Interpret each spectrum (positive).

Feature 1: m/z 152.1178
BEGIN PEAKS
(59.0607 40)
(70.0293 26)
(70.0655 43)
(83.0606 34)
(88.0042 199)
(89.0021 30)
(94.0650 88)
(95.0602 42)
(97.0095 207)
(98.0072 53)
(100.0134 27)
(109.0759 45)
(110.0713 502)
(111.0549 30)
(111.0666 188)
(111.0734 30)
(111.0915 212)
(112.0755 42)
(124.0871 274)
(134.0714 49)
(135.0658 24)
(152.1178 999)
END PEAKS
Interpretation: Main product ions: 124.0871 C6H10N3+, 111.0915 C6H11N2+, 110.0713 C5H8N3+, 109.0759 C6H9N2+, 94.0650 C6H8N+, 70.0655 C4H8N+. The ion is C8H14N3+. RT = 11.7 min

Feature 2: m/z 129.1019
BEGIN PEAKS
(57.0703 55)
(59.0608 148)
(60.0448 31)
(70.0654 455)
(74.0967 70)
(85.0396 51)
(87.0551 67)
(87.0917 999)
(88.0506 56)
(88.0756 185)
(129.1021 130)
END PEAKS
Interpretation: Peaks explained: 88.0756 C4H10NO+, 87.0917 C4H11N2+, 87.0551 C3H7N2O+, 74.0967 C4H12N+, 70.0654 C4H8N+, 59.0608 C2H7N2+. Likely formula C6H12N2O ([M+H]+, ion C6H13N2O+). RT = 11.7 min.
Structure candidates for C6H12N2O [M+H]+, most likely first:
N-butanimidoylacetamide, CCCC(=N)NC(C)=O 0.11
CCN=C(C)NC(C)=O (in silico) 0.03
not listed 0.86

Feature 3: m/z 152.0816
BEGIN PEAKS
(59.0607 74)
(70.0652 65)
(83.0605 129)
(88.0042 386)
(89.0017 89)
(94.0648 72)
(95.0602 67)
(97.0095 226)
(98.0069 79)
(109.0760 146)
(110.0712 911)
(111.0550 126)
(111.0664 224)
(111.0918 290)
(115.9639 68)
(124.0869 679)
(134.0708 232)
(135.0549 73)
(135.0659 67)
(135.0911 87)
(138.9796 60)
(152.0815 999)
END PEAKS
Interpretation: Fragments: 134.0708 C7H8N3+, 124.0869 C6H10N3+, 110.0712 C5H8N3+. The ion is C7H10N3O+. RT = 11.7 min.
Structure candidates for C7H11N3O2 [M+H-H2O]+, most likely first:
3-amino-4-(1H-imidazol-5-yl)butanoic acid, NC(CC(=O)O)Cc1cnc[nH]1 0.30
1-Methyl-L-histidine, Cn1cnc(CC(N)C(=O)O)c1 0.04
not listed 0.66

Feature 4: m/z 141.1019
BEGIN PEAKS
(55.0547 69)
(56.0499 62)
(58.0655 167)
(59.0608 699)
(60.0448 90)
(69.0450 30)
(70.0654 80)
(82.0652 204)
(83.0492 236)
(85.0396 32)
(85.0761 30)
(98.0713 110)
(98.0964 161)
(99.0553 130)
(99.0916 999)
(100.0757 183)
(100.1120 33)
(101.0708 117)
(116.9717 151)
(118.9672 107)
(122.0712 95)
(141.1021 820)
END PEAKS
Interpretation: Main product ions: 99.0916 C5H11N2+, 83.0492 C5H7O+, 82.0652 C5H8N+, 59.0608 C2H7N2+. The ion is C7H13N2O+. RT = 11.7 min

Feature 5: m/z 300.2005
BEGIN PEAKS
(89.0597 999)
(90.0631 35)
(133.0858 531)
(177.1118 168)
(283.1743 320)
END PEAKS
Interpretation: Assigned ions: 283.1743 C12H27O7+, 133.0858 C6H13O3+, 89.0597 C4H9O2+. Hexaethylene glycol, OCCOCCOCCOCCOCCOCCO or a close isomer (C12H26O7, [M+NH4]+). Likely class: Organooxygen compounds. RT = 11.7 min.
Structure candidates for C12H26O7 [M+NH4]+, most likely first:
Hexaethylene glycol, OCCOCCOCCOCCOCCOCCO 0.47
not listed 0.53

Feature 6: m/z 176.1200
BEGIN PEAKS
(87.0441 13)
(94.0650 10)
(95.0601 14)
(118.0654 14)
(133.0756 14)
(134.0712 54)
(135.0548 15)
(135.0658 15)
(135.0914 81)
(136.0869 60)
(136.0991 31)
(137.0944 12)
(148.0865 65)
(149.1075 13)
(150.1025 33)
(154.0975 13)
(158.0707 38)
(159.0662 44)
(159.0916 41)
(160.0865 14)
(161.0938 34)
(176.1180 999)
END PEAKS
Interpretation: The ion is C10H14N3+. RT = 11.7 min

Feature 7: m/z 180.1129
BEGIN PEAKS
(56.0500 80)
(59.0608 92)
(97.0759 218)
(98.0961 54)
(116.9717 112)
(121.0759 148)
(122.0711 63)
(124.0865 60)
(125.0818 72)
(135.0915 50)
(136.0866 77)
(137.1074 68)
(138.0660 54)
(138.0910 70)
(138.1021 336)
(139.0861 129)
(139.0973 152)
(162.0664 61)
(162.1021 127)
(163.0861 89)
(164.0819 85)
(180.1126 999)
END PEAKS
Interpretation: Main product ions: 138.1021 C7H12N3+, 97.0759 C5H9N2+. The ion is C9H14N3O+. RT = 11.7 min

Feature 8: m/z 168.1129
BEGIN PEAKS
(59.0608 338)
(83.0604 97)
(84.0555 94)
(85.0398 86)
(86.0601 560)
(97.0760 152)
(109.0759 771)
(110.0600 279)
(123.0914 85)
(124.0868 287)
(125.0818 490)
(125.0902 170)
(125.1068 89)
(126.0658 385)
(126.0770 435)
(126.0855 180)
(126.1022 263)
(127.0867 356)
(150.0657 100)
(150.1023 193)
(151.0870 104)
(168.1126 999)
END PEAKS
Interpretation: Fragment formulas: 126.0658 C5H8N3O+, 109.0759 C6H9N2+, 86.0601 C4H8NO+. The ion is C8H14N3O+. RT = 11.8 min

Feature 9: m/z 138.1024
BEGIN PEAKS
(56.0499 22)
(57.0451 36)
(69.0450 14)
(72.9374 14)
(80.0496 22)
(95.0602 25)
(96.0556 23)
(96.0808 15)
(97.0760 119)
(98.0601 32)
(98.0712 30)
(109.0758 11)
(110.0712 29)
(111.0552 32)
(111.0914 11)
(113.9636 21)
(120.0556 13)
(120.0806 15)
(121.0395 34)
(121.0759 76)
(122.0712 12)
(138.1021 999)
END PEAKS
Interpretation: Assigned ions: 121.0759 C7H9N2+, 97.0760 C5H9N2+. The ion is C7H12N3+. May be an in-source fragment of scan 7. RT = 11.8 min

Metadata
Sample origin: Homo sapiens
Instrument: Q Exactive
Preparation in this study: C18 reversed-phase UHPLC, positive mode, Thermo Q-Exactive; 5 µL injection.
Time: waking
Method: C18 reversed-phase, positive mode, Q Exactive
Dataset: SEED - - part 1 Jan 2018
Keywords: SEED, Human
